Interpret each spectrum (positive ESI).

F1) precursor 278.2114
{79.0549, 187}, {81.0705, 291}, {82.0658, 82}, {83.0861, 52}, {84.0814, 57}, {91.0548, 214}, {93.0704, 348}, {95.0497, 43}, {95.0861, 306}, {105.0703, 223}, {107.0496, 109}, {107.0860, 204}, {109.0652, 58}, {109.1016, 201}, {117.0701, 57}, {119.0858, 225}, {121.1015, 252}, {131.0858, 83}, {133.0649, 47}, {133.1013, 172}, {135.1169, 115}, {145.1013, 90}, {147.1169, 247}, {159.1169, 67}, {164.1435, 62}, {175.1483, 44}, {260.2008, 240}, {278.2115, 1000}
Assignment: The ion is C17H28NO2+. Eluted at 7.9 min.
Peak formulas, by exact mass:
278.2115 = C17H28NO2+ (precursor)
260.2008 = C17H26NO+ (H2O lost)
175.1483 = C13H19+ (C4H9NO2 lost)
164.1435 = C11H18N+ (C6H10O2 lost)
159.1169 = C12H15+ (C5H13NO2 lost)
147.1169 = C11H15+ (C6H13NO2 lost)
145.1013 = C11H13+ (C6H15NO2 lost)
135.1169 = C10H15+ (C7H13NO2 lost)
133.1013 = C10H13+ (C7H15NO2 lost)
133.0649 = C9H9O+ (C8H19NO lost)
131.0858 = C10H11+ (C7H17NO2 lost)
121.1015 = C9H13+ (C8H15NO2 lost)
119.0858 = C9H11+ (C8H17NO2 lost)
117.0701 = C9H9+ (C8H19NO2 lost)
109.1016 = C8H13+ (C9H15NO2 lost)
109.0652 = C7H9O+ (C10H19NO lost)
107.0860 = C8H11+ (C9H17NO2 lost)
107.0496 = C7H7O+ (C10H21NO lost)
105.0703 = C8H9+ (C9H19NO2 lost)
95.0861 = C7H11+ (C10H17NO2 lost)
95.0497 = C6H7O+ (C11H21NO lost)
93.0704 = C7H9+ (C10H19NO2 lost)
91.0548 = C7H7+ (C10H21NO2 lost)
84.0814 = C5H10N+ (C12H18O2 lost)
83.0861 = C6H11+ (C11H17NO2 lost)
82.0658 = C5H8N+ (C12H20O2 lost)
81.0705 = C6H9+ (C11H19NO2 lost)
79.0549 = C6H7+ (C11H21NO2 lost)

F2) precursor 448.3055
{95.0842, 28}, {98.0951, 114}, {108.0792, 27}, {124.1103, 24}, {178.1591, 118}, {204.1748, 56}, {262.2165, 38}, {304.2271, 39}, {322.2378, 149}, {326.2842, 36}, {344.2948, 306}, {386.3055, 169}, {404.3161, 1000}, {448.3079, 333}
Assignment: The ion is C26H42NO5+. Eluted at 7.9 min.
Peak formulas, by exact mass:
448.3079 = C26H42NO5+ (precursor)
404.3161 = C25H42NO3+ (CO2 lost)
386.3055 = C25H40NO2+ (CH2O3 lost)
344.2948 = C23H38NO+ (C3H4O4 lost)
322.2378 = C19H32NO3+ (C7H10O2 lost)
204.1748 = C14H22N+
178.1591 = C12H20N+

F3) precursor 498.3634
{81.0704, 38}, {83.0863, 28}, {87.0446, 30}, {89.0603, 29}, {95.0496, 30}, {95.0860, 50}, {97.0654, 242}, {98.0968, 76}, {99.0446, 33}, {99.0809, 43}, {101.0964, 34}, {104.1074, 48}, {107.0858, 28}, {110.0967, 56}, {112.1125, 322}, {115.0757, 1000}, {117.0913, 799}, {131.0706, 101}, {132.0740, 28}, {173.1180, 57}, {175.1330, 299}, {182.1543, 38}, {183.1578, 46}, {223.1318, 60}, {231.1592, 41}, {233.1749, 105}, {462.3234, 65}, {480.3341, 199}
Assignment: The ion is C24H52NO9+. Eluted at 8.0 min.
Peak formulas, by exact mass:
233.1749 = C12H25O4+
231.1592 = C12H23O4+
175.1330 = C9H19O3+
173.1180 = C9H17O3+
131.0706 = C6H11O3+
117.0913 = C6H13O2+
115.0757 = C6H11O2+
99.0809 = C6H11O+
97.0654 = C6H9O+
95.0860 = C7H11+

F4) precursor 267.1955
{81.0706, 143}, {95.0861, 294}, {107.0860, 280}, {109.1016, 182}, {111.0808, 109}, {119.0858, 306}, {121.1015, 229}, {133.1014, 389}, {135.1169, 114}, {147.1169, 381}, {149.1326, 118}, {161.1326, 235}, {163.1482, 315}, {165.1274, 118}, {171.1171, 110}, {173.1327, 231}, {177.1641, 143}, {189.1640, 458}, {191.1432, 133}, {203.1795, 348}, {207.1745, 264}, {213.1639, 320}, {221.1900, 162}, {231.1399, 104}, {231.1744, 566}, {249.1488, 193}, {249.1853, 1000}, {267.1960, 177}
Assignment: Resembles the [M+H-H2O]+ spectrum of 12,15-dihydroxy-7-methyl-8-oxabicyclo[11.3.0]hexadeca-2,10-dien-9-one (CC1CCCC=CC2CC(O)CC2C(O)C=CC(=O)O1, m/z 263.1642); the precursor differs by +H4. Ion formula C16H27O3+. The scaffold is a hypothesis. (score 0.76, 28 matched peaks). Eluted at 8.0 min.
Peak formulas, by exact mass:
267.1960 = C16H27O3+ (precursor)
249.1853 = C16H25O2+ (H2O lost)
231.1744 = C16H23O+ (2 H2O lost)
221.1900 = C15H25O+ (CH2O2 lost)
213.1639 = C16H21+ (3 H2O lost)
207.1745 = C14H23O+ (C2H4O2 lost)
203.1795 = C15H23+ (CH2O2 + H2O lost)
189.1640 = C14H21+ (C2H6O3 lost)
177.1641 = C13H21+ (C3H6O3 lost)
173.1327 = C13H17+ (C3H10O3 lost)
171.1171 = C13H15+ (C3H12O3 lost)
163.1482 = C12H19+ (C4H8O3 lost)
161.1326 = C12H17+ (C4H10O3 lost)
149.1326 = C11H17+ (C5H10O3 lost)
147.1169 = C11H15+ (C5H12O3 lost)
135.1169 = C10H15+ (C6H12O3 lost)
133.1014 = C10H13+ (C6H14O3 lost)
121.1015 = C9H13+ (C7H14O3 lost)
119.0858 = C9H11+ (C7H16O3 lost)
111.0808 = C7H11O+ (C9H16O2 lost)
109.1016 = C8H13+ (C8H14O3 lost)
107.0860 = C8H11+ (C8H16O3 lost)
95.0861 = C7H11+ (C9H16O3 lost)
81.0706 = C6H9+ (C10H18O3 lost)

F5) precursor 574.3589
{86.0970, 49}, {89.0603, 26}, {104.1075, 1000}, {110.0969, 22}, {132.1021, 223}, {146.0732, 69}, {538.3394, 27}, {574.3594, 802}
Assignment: Level 4: C29H51NO10 | [M+H]+. Eluted at 8.1 min.
Peak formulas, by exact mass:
574.3594 = C29H52NO10+ (precursor)
132.1021 = C6H14NO2+
104.1075 = C5H14NO+
86.0970 = C5H12N+

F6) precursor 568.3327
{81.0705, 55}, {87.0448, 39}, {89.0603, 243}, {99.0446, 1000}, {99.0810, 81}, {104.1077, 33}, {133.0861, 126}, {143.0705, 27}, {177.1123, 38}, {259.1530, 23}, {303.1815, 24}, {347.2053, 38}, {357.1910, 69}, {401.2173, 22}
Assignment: Likely formula C26H46O12 ([M+NH4]+, ion C26H50NO12+). Eluted at 8.3 min.
Peak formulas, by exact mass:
133.0861 = C6H13O3+
99.0810 = C6H11O+
99.0446 = C5H7O2+
89.0603 = C4H9O2+
81.0705 = C6H9+

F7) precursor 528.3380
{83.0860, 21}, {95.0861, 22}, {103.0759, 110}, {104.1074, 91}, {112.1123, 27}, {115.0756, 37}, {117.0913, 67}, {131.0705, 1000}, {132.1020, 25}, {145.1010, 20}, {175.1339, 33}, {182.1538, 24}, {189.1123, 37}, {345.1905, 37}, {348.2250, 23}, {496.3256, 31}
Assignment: Likely formula C24H46O11 ([M+NH4]+, ion C24H50NO11+). Eluted at 8.3 min.
Peak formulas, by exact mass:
131.0705 = C6H11O3+
117.0913 = C6H13O2+
103.0759 = C5H11O2+

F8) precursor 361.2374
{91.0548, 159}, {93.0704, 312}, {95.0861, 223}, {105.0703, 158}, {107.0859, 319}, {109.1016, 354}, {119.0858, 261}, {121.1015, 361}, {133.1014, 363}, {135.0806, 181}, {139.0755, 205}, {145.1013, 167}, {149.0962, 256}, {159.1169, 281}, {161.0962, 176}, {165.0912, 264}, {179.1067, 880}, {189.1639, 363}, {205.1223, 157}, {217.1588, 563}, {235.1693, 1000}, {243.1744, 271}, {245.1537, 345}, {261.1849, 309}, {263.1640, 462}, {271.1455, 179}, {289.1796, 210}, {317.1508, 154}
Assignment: The ion is C22H33O4+. Eluted at 8.3 min.
Peak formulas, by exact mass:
263.1640 = C16H23O3+ (C6H10O lost)
261.1849 = C17H25O2+ (C5H8O2 lost)
245.1537 = C16H21O2+ (C6H12O2 lost)
243.1744 = C17H23O+ (C5H10O3 lost)
235.1693 = C15H23O2+ (C7H10O2 lost)
217.1588 = C15H21O+ (C7H12O3 lost)
205.1223 = C13H17O2+ (C9H16O2 lost)
189.1639 = C14H21+ (C8H12O4 lost)
179.1067 = C11H15O2+ (C11H18O2 lost)
165.0912 = C10H13O2+ (C12H20O2 lost)
161.0962 = C11H13O+
159.1169 = C12H15+
149.0962 = C10H13O+
145.1013 = C11H13+
139.0755 = C8H11O2+
135.0806 = C9H11O+
133.1014 = C10H13+
121.1015 = C9H13+
119.0858 = C9H11+
109.1016 = C8H13+
107.0859 = C8H11+
105.0703 = C8H9+
95.0861 = C7H11+
93.0704 = C7H9+
91.0548 = C7H7+

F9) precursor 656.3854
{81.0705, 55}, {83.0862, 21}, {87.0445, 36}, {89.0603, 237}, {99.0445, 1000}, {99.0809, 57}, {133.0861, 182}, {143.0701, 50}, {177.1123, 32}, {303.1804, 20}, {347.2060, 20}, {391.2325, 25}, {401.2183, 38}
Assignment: Likely formula C30H54O14 ([M+NH4]+, ion C30H58NO14+). Eluted at 8.3 min.
Peak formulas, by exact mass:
143.0701 = C7H11O3+
133.0861 = C6H13O3+
99.0809 = C6H11O+
99.0445 = C5H7O2+
89.0603 = C4H9O2+
81.0705 = C6H9+

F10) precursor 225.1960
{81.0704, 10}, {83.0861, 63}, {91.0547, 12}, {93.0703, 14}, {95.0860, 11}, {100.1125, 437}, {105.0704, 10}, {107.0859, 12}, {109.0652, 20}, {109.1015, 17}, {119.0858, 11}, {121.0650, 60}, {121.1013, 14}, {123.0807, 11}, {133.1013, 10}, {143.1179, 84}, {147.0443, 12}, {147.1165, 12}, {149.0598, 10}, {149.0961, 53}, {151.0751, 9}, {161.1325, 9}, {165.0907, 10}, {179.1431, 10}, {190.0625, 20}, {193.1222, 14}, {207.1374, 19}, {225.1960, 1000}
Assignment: C13H24N2O, seen as [M+H]+; assigned to Dicyclohexylurea, O=C(NC1CCCCC1)NC1CCCCC1. Likely class: Organic carbonic acids and derivatives. Eluted at 8.4 min.
Peak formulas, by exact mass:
225.1960 = C13H25N2O+ (precursor)
143.1179 = C7H15N2O+ (*NC(=O)NC1CCCCC1)
121.0650 = C8H9O+ (C5H16N2 lost)
109.0652 = C7H9O+ (C6H16N2 lost)
100.1125 = C6H14N+ (*NC1CCCCC1)
83.0861 = C6H11+ (*C1CCCCC1)
Structure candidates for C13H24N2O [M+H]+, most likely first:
0.91 Dicyclohexylurea, O=C(NC1CCCCC1)NC1CCCCC1
0.09 none of these

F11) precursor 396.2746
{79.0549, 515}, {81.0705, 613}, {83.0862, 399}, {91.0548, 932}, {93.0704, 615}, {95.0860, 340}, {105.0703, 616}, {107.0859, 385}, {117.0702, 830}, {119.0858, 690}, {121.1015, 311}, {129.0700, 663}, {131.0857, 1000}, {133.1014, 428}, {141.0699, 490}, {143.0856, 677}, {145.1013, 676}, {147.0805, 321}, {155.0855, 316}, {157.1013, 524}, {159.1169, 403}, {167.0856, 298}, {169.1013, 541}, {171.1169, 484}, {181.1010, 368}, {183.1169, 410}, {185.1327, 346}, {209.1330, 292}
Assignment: Likely formula C22H34O5 ([M+NH4]+, ion C22H38NO5+). Eluted at 8.4 min.
Peak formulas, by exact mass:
209.1330 = C16H17+ (C6H21NO5 lost)
185.1327 = C14H17+
183.1169 = C14H15+
181.1010 = C14H13+
171.1169 = C13H15+
169.1013 = C13H13+
167.0856 = C13H11+
159.1169 = C12H15+
157.1013 = C12H13+
155.0855 = C12H11+
147.0805 = C10H11O+
145.1013 = C11H13+
143.0856 = C11H11+
141.0699 = C11H9+
133.1014 = C10H13+
131.0857 = C10H11+
129.0700 = C10H9+
121.1015 = C9H13+
119.0858 = C9H11+
117.0702 = C9H9+
107.0859 = C8H11+
105.0703 = C8H9+
95.0860 = C7H11+
93.0704 = C7H9+
91.0548 = C7H7+
83.0862 = C6H11+
81.0705 = C6H9+
79.0549 = C6H7+

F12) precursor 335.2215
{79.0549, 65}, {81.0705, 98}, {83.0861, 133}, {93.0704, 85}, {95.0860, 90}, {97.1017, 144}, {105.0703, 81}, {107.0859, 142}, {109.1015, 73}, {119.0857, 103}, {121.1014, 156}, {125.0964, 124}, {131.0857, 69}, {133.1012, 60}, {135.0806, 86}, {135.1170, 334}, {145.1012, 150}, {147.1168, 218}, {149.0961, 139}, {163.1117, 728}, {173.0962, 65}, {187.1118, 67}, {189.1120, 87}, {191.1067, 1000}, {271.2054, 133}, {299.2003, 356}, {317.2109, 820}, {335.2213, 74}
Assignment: The ion is C20H31O4+. Eluted at 8.5 min.
Peak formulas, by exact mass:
335.2213 = C20H31O4+ (precursor)
271.2054 = C19H27O+ (CH2O2 + H2O lost)
191.1067 = C12H15O2+ (C8H16O2 lost)
189.1120 = C9H17O4+ (C11H14 lost)
187.1118 = C13H15O+ (C7H16O3 lost)
173.0962 = C12H13O+ (C8H18O3 lost)
163.1117 = C11H15O+ (C9H16O3 lost)
149.0961 = C10H13O+ (C10H18O3 lost)
147.1168 = C11H15+ (C9H16O4 lost)
145.1012 = C11H13+ (C9H18O4 lost)
135.1170 = C10H15+
135.0806 = C9H11O+
133.1012 = C10H13+
131.0857 = C10H11+
125.0964 = C8H13O+
121.1014 = C9H13+
119.0857 = C9H11+
109.1015 = C8H13+
107.0859 = C8H11+
105.0703 = C8H9+
97.1017 = C7H13+
95.0860 = C7H11+
93.0704 = C7H9+
83.0861 = C6H11+
81.0705 = C6H9+
79.0549 = C6H7+

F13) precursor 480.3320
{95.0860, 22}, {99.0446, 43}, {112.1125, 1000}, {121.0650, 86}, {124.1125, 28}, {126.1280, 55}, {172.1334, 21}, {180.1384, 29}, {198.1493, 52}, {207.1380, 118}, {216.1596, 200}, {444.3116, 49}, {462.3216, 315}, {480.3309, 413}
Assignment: The ion is C27H46NO6+. Likely class: Steroids and steroid derivatives. Eluted at 8.5 min.
Peak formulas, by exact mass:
480.3309 = C27H46NO6+ (precursor)
462.3216 = C27H44NO5+ (H2O lost)
444.3116 = C27H42NO4+ (2 H2O lost)
216.1596 = C11H22NO3+
207.1380 = C13H19O2+
198.1493 = C11H20NO2+
126.1280 = C8H16N+
121.0650 = C8H9O+
112.1125 = C7H14N+
99.0446 = C5H7O2+

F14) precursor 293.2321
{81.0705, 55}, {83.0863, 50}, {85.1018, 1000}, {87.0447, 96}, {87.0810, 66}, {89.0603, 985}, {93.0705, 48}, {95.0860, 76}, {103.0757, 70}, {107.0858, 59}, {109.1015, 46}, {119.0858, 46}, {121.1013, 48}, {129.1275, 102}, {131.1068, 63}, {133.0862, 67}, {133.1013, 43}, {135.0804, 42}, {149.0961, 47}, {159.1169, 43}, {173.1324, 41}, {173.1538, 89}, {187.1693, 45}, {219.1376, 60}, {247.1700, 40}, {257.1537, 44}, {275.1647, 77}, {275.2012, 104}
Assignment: Likely formula C15H32O5 ([M+H]+, ion C15H33O5+). Eluted at 8.5 min.
Peak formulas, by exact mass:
187.1693 = C11H23O2+ (C4H10O3 lost)
173.1538 = C10H21O2+ (C5H12O3 lost)
159.1169 = C12H15+ (C3H18O5 lost)
149.0961 = C10H13O+ (C5H20O4 lost)
135.0804 = C9H11O+ (C6H22O4 lost)
133.1013 = C10H13+ (C5H20O5 lost)
133.0862 = C6H13O3+ (C9H20O2 lost)
131.1068 = C7H15O2+ (C8H18O3 lost)
129.1275 = C8H17O+ (C7H16O4 lost)
121.1013 = C9H13+ (C6H20O5 lost)
119.0858 = C9H11+ (C6H22O5 lost)
109.1015 = C8H13+ (C7H20O5 lost)
107.0858 = C8H11+ (C7H22O5 lost)
103.0757 = C5H11O2+ (C10H22O3 lost)
95.0860 = C7H11+ (C8H22O5 lost)
93.0705 = C7H9+
89.0603 = C4H9O2+
87.0810 = C5H11O+
87.0447 = C4H7O2+
85.1018 = C6H13+
83.0863 = C6H11+
81.0705 = C6H9+

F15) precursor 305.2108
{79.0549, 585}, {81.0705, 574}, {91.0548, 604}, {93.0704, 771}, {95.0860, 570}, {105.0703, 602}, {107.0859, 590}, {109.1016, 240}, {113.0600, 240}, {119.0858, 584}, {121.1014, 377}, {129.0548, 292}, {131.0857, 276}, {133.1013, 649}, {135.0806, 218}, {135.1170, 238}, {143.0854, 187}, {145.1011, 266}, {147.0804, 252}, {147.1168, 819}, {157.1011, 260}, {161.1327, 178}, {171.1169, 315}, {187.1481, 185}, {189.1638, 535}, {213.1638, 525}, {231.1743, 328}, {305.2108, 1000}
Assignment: The ion is C19H29O3+. Eluted at 8.7 min.
Peak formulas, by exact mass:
305.2108 = C19H29O3+ (precursor)
231.1743 = C16H23O+ (C3H6O2 lost)
213.1638 = C16H21+ (C3H8O3 lost)
189.1638 = C14H21+ (C5H8O3 lost)
187.1481 = C14H19+ (C5H10O3 lost)
171.1169 = C13H15+ (C6H14O3 lost)
161.1327 = C12H17+ (C7H12O3 lost)
157.1011 = C12H13+ (C7H16O3 lost)
147.1168 = C11H15+ (C8H14O3 lost)
147.0804 = C10H11O+ (C9H18O2 lost)
145.1011 = C11H13+ (C8H16O3 lost)
143.0854 = C11H11+ (C8H18O3 lost)
135.1170 = C10H15+ (C9H14O3 lost)
135.0806 = C9H11O+ (C10H18O2 lost)
133.1013 = C10H13+ (C9H16O3 lost)
131.0857 = C10H11+ (C9H18O3 lost)
129.0548 = C6H9O3+ (C13H20 lost)
121.1014 = C9H13+ (C10H16O3 lost)
119.0858 = C9H11+ (C10H18O3 lost)
113.0600 = C6H9O2+ (C13H20O lost)
109.1016 = C8H13+ (C11H16O3 lost)
107.0859 = C8H11+ (C11H18O3 lost)
105.0703 = C8H9+
95.0860 = C7H11+
93.0704 = C7H9+
91.0548 = C7H7+
81.0705 = C6H9+
79.0549 = C6H7+

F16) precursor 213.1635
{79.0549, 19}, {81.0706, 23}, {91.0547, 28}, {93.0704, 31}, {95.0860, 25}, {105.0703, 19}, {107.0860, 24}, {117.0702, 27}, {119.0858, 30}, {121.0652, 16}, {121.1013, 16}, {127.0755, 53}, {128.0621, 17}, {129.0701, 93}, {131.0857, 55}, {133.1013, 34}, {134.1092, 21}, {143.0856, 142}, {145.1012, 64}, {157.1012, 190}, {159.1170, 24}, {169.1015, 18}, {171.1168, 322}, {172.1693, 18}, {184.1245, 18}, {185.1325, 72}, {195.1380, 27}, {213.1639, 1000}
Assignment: The ion is C16H21+. Eluted at 8.7 min.
Peak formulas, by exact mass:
213.1639 = C16H21+ (precursor)
185.1325 = C14H17+ (C2H4 lost)
171.1168 = C13H15+ (C3H6 lost)
169.1015 = C13H13+ (C3H8 lost)
159.1170 = C12H15+ (C4H6 lost)
157.1012 = C12H13+ (C4H8 lost)
145.1012 = C11H13+ (C5H8 lost)
143.0856 = C11H11+ (C5H10 lost)
133.1013 = C10H13+ (C6H8 lost)
131.0857 = C10H11+ (C6H10 lost)
129.0701 = C10H9+ (C6H12 lost)
121.1013 = C9H13+ (C7H8 lost)
119.0858 = C9H11+ (C7H10 lost)
117.0702 = C9H9+ (C7H12 lost)
107.0860 = C8H11+ (C8H10 lost)
105.0703 = C8H9+ (C8H12 lost)
95.0860 = C7H11+ (C9H10 lost)
93.0704 = C7H9+ (C9H12 lost)
91.0547 = C7H7+ (C9H14 lost)
81.0706 = C6H9+ (C10H12 lost)
79.0549 = C6H7+ (C10H14 lost)

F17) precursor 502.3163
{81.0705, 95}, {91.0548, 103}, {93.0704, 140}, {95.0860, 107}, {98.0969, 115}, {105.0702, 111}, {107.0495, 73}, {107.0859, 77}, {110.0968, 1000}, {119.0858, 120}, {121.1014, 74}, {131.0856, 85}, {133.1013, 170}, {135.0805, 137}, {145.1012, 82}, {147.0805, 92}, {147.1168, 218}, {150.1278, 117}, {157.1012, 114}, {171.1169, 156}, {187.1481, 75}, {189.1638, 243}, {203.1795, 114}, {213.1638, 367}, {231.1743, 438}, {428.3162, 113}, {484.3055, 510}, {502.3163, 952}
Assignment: The ion is C29H44NO6+. Eluted at 8.7 min.
Peak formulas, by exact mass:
502.3163 = C29H44NO6+ (precursor)
428.3162 = C27H42NO3+ (C2H2O3 lost)
231.1743 = C16H23O+
213.1638 = C16H21+
203.1795 = C15H23+
189.1638 = C14H21+
187.1481 = C14H19+
171.1169 = C13H15+
157.1012 = C12H13+
150.1278 = C10H16N+
147.1168 = C11H15+
147.0805 = C10H11O+
145.1012 = C11H13+
135.0805 = C9H11O+
133.1013 = C10H13+
131.0856 = C10H11+
121.1014 = C9H13+
119.0858 = C9H11+
110.0968 = C7H12N+
107.0859 = C8H11+
107.0495 = C7H7O+
105.0702 = C8H9+
98.0969 = C6H12N+
95.0860 = C7H11+
93.0704 = C7H9+
91.0548 = C7H7+
81.0705 = C6H9+

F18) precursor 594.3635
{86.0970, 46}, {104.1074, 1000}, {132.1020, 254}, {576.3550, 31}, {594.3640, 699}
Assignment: Formula only (level 4): ion C32H52NO9+; adduct uncertain. Eluted at 8.7 min.
Peak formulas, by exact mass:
594.3640 = C32H52NO9+ (precursor)
132.1020 = C6H14NO2+
104.1074 = C5H14NO+
86.0970 = C5H12N+

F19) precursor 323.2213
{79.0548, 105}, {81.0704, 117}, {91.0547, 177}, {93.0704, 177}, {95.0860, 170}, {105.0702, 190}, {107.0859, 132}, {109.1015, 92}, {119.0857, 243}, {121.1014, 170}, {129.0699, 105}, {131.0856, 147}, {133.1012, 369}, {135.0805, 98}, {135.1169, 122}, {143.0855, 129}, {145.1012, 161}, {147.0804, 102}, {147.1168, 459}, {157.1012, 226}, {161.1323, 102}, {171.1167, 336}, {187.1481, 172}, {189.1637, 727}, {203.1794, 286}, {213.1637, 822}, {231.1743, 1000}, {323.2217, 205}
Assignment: The ion is C19H31O4+. Eluted at 8.7 min.
Peak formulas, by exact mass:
323.2217 = C19H31O4+ (precursor)
231.1743 = C16H23O+ (C3H8O3 lost)
213.1637 = C16H21+ (C3H10O4 lost)
203.1794 = C15H23+ (C4H8O4 lost)
189.1637 = C14H21+ (C5H10O4 lost)
187.1481 = C14H19+ (C5H12O4 lost)
171.1167 = C13H15+ (C6H16O4 lost)
161.1323 = C12H17+ (C7H14O4 lost)
157.1012 = C12H13+ (C7H18O4 lost)
147.1168 = C11H15+ (C8H16O4 lost)
147.0804 = C10H11O+ (C9H20O3 lost)
145.1012 = C11H13+ (C8H18O4 lost)
143.0855 = C11H11+ (C8H20O4 lost)
135.1169 = C10H15+ (C9H16O4 lost)
135.0805 = C9H11O+ (C10H20O3 lost)
133.1012 = C10H13+ (C9H18O4 lost)
131.0856 = C10H11+ (C9H20O4 lost)
129.0699 = C10H9+ (C9H22O4 lost)
121.1014 = C9H13+
119.0857 = C9H11+
109.1015 = C8H13+
107.0859 = C8H11+
105.0702 = C8H9+
95.0860 = C7H11+
93.0704 = C7H9+
91.0547 = C7H7+
81.0704 = C6H9+
79.0548 = C6H7+

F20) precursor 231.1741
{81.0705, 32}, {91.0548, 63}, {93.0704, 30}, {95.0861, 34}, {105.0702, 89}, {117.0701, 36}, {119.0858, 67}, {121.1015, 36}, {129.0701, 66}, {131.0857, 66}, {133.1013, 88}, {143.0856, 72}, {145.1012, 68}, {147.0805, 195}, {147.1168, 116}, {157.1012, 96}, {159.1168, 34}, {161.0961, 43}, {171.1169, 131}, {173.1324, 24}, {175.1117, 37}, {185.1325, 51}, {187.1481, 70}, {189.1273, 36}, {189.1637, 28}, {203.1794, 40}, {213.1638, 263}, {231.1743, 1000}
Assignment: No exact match. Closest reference: 5-hydroxyculmorin, CC1(C)C(O)CCC2(C)C3C(O)CC2(C)C(O)C31 ([M+H-2H2O]+ 219.1743), shifted by +12.0000 (+C). Ion formula C16H23O+. Treat the relationship as a lead only. Possibly an in-source product of F15. Eluted at 8.7 min.
Peak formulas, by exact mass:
231.1743 = C16H23O+ (precursor)
213.1638 = C16H21+ (H2O lost)
203.1794 = C15H23+ (CO lost)
189.1637 = C14H21+ (C2H2O lost)
189.1273 = C13H17O+ (C3H6 lost)
187.1481 = C14H19+ (C2H4O lost)
185.1325 = C14H17+ (C2H6O lost)
175.1117 = C12H15O+ (C4H8 lost)
173.1324 = C13H17+ (C3H6O lost)
171.1169 = C13H15+ (C3H8O lost)
161.0961 = C11H13O+ (C5H10 lost)
159.1168 = C12H15+ (C4H8O lost)
157.1012 = C12H13+ (C4H10O lost)
147.1168 = C11H15+ (C5H8O lost)
147.0805 = C10H11O+ (C6H12 lost)
145.1012 = C11H13+ (C5H10O lost)
143.0856 = C11H11+ (C5H12O lost)
133.1013 = C10H13+ (C6H10O lost)
131.0857 = C10H11+ (C6H12O lost)
129.0701 = C10H9+ (C6H14O lost)
121.1015 = C9H13+ (C7H10O lost)
119.0858 = C9H11+ (C7H12O lost)
117.0701 = C9H9+ (C7H14O lost)
105.0702 = C8H9+ (C8H14O lost)
95.0861 = C7H11+ (C9H12O lost)
93.0704 = C7H9+ (C9H14O lost)
91.0548 = C7H7+ (C9H16O lost)
81.0705 = C6H9+ (C10H14O lost)

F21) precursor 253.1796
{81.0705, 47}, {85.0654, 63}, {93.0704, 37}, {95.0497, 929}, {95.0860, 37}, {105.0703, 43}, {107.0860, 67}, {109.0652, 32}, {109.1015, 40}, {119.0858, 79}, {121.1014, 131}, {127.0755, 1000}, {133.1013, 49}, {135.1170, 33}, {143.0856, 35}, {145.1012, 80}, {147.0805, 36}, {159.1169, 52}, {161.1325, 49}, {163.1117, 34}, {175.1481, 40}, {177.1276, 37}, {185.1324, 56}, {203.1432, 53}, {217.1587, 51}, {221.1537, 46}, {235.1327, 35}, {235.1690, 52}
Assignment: The ion is C15H25O3+. Eluted at 8.8 min.
Peak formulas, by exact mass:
235.1690 = C15H23O2+ (H2O lost)
221.1537 = C14H21O2+ (CH4O lost)
217.1587 = C15H21O+ (2 H2O lost)
203.1432 = C14H19O+ (CH6O2 lost)
185.1324 = C14H17+ (CH8O3 lost)
161.1325 = C12H17+ (C3H8O3 lost)
159.1169 = C12H15+ (C3H10O3 lost)
133.1013 = C10H13+ (C5H12O3 lost)
127.0755 = C7H11O2+ (C8H14O lost)
121.1014 = C9H13+ (C6H12O3 lost)
119.0858 = C9H11+ (C6H14O3 lost)
107.0860 = C8H11+ (C7H14O3 lost)
105.0703 = C8H9+ (C7H16O3 lost)
95.0497 = C6H7O+ (C9H18O2 lost)
85.0654 = C5H9O+ (C10H16O2 lost)
81.0705 = C6H9+ (C9H16O3 lost)

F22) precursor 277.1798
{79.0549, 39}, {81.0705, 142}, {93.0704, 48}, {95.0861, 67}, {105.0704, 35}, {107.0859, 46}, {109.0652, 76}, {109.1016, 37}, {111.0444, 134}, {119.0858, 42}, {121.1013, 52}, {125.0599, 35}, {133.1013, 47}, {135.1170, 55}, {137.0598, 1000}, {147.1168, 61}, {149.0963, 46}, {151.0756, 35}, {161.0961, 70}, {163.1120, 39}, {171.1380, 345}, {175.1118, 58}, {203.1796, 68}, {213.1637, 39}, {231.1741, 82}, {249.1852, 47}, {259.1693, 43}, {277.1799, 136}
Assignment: The ion is C17H25O3+. Eluted at 8.8 min.
Peak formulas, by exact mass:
277.1799 = C17H25O3+ (precursor)
259.1693 = C17H23O2+ (H2O lost)
249.1852 = C16H25O2+ (CO lost)
231.1741 = C16H23O+ (CH2O2 lost)
203.1796 = C15H23+ (C2H2O3 lost)
175.1118 = C12H15O+ (C5H10O2 lost)
171.1380 = C10H19O2+ (C7H6O lost)
161.0961 = C11H13O+ (C6H12O2 lost)
149.0963 = C10H13O+ (C7H12O2 lost)
147.1168 = C11H15+ (C6H10O3 lost)
137.0598 = C8H9O2+ (C9H16O lost)
135.1170 = C10H15+ (C7H10O3 lost)
133.1013 = C10H13+ (C7H12O3 lost)
121.1013 = C9H13+ (C8H12O3 lost)
119.0858 = C9H11+ (C8H14O3 lost)
111.0444 = C6H7O2+ (C11H18O lost)
109.0652 = C7H9O+ (C10H16O2 lost)
107.0859 = C8H11+ (C9H14O3 lost)
95.0861 = C7H11+ (C10H14O3 lost)
93.0704 = C7H9+ (C10H16O3 lost)
81.0705 = C6H9+ (C11H16O3 lost)

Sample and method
Source given for the study: environmental samples
Mass spectrometer: Q Exactive
Preparation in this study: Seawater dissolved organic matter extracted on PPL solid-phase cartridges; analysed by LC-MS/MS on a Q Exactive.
Setting: coastal survey (SMART)
Extract: PPL solid phase extraction
Material: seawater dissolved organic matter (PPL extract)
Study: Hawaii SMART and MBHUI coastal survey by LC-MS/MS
